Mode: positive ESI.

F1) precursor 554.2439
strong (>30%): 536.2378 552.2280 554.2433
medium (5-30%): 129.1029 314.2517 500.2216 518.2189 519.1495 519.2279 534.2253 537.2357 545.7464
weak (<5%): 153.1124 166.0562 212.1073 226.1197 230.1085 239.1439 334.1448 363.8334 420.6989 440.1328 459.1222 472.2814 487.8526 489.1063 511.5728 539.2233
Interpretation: Unknown. RT 317 s.

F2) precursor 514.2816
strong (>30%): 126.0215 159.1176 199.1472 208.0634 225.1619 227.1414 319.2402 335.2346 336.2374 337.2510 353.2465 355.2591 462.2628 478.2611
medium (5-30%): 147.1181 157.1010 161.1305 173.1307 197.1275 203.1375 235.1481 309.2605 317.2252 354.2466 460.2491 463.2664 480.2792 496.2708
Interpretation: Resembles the [M+H-H2O]+ spectrum of taurohyocholic acid (CC(CCC(=O)NCCS(=O)(=O)O)C1CCC2C3C(O)C(O)C4CC(O)CCC4(C)C3CCC12C, m/z 498.2884); the precursor differs by +O. (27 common, 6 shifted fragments) Ion formula C26H44NO7S+. The link is tentative. RT 318 s.
Peak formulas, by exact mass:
- 126.0215 C2H8NO3S+
- 157.1010 C12H13+
- 173.1307 C13H17+
- 199.1472 C15H19+
- 208.0634 C7H14NO4S+
- 225.1619 C17H21+
- 227.1414 C16H19O+
- 309.2605 C20H37S+
- 319.2402 C24H31+
- 335.2346 C24H31O+
- 337.2510 C24H33O+
- 353.2465 C24H33O2+
- 355.2591 C24H35O2+
- 478.2611 C26H40NO5S+
- 496.2708 C26H42NO6S+

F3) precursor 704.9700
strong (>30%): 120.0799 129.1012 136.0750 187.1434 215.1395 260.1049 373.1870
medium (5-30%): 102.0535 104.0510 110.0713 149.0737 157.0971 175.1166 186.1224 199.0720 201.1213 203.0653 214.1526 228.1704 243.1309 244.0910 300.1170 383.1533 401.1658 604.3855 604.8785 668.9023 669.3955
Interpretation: Level 4: C18H21BrF2N4O16 | [M+K]+. RT 327 s.
Peak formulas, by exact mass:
- 104.0510 C4H7FNO+
- 120.0799 C8H10N+
- 129.1012 C6H13N2O+
- 136.0750 C8H10NO+
- 157.0971 C7H13N2O2+
- 186.1224 C8H16N3O2+
- 187.1434 C9H19N2O2+
- 201.1213 C9H17N2O3+
- 215.1395 C10H19N2O3+
- 604.8785 C12H9BrF2KN4O15+

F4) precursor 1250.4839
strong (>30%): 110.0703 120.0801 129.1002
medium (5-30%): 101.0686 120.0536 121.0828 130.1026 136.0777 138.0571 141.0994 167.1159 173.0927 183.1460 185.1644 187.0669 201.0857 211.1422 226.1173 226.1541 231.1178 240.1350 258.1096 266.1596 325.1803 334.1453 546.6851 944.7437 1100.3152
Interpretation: Not annotated. RT 400 s.

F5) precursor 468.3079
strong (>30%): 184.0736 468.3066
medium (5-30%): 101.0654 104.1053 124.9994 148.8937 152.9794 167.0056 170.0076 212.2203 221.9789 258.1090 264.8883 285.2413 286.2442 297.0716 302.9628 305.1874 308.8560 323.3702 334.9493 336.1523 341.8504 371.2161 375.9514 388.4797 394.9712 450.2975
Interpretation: Level 3: LPC 14:0 | C22H46NO7P | [M+H]+. RT 474 s.
Peak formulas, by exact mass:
- 124.9994 C2H6O4P+
- 258.1090 C8H21NO6P+
- 285.2413 C17H33O3+
- 305.1874 C15H30O4P+
- 371.2161 C16H36O7P+
- 450.2975 C22H45NO6P+
- 468.3066 precursor

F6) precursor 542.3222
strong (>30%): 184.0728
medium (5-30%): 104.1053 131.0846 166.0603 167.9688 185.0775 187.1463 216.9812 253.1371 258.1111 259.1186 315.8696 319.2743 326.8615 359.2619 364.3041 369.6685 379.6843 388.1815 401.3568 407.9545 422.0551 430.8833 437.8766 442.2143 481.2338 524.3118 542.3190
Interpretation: LPC 20:5, C28H48NO7P, [M+H]+; lysophosphatidylcholine by its class-specific fragments. RT 487 s.
Peak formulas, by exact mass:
- 131.0846 C10H11+
- 167.9688 C2H3NO6P+
- 184.0728 C5H15NO4P+
- 187.1463 C14H19+
- 524.3118 C28H47NO6P+
- 542.3190 precursor

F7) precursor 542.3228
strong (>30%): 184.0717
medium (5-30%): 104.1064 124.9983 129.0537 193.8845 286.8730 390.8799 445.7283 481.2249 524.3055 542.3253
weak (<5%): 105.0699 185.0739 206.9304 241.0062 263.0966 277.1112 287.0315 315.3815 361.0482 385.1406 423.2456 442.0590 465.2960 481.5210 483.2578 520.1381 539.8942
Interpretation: Level 3: LPC 20:5 | C28H48NO7P | [M+H]+. The chain is known only by its carbons and double bonds. RT 491 s.
Peak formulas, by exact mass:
- 104.1064 C5H14NO+
- 105.0699 C8H9+
- 124.9983 C2H6O4P+
- 129.0537 C6H9O3+
- 184.0717 C5H15NO4P+
- 385.1406 C18H26O7P+
- 465.2960 C23H46O7P+
- 542.3253 precursor

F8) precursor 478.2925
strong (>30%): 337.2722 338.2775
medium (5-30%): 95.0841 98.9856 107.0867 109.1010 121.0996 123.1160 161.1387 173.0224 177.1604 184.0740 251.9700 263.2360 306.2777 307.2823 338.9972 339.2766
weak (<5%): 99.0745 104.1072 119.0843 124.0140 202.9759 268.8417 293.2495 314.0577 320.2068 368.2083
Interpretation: The ion is C23H45NO7P+. Likely class: Glycerophospholipids. RT 506 s.
Peak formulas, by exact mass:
- 95.0841 C7H11+
- 104.1072 C5H14NO+
- 109.1010 C8H13+
- 119.0843 C9H11+
- 121.0996 C9H13+
- 123.1160 C9H15+
- 263.2360 C18H31O+
- 306.2777 C20H36NO+
- 337.2722 C21H37O3+

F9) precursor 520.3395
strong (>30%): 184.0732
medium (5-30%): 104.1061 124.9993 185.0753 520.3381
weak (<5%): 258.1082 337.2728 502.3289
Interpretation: Lipid: LPC 18:2 (C26H50NO7P, [M+H]+). RT 508 s.
Peak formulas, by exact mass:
- 104.1061 C5H14NO+
- 124.9993 C2H6O4P+
- 184.0732 C5H15NO4P+
- 502.3289 C26H49NO6P+
- 520.3381 precursor

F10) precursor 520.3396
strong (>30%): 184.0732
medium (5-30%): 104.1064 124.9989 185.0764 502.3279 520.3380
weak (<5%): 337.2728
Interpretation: lysophosphatidylcholine; LPC 18:2; C26H50NO7P; [M+H]+. RT 509 s.
Peak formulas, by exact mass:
- 104.1064 C5H14NO+
- 124.9989 C2H6O4P+
- 184.0732 C5H15NO4P+
- 502.3279 C26H49NO6P+
- 520.3380 precursor

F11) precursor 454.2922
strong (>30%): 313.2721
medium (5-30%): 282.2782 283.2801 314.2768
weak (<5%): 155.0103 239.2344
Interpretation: [M+H]+ of LPE 16:0, C21H44NO7P (rule-based lipid annotation). The spectrum gives chain length, not branching or attachment site. RT 517 s.
Peak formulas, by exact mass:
- 282.2782 C18H36NO+
- 313.2721 C19H37O3+

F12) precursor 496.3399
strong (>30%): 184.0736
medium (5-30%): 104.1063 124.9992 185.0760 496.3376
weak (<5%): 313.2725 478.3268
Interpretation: [M+H]+ of LPC 16:0, C24H50NO7P (rule-based lipid annotation). The spectrum gives chain length, not branching or attachment site. RT 520 s.
Peak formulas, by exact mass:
- 104.1063 C5H14NO+
- 124.9992 C2H6O4P+
- 313.2725 C19H37O3+
- 478.3268 C24H49NO6P+
- 496.3376 precursor

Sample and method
Organism or sample type: Mus musculus
Mass spectrometer: maXis
Preparation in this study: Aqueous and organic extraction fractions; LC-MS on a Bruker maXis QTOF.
Extract: aqueous
Study: Mouse dataset
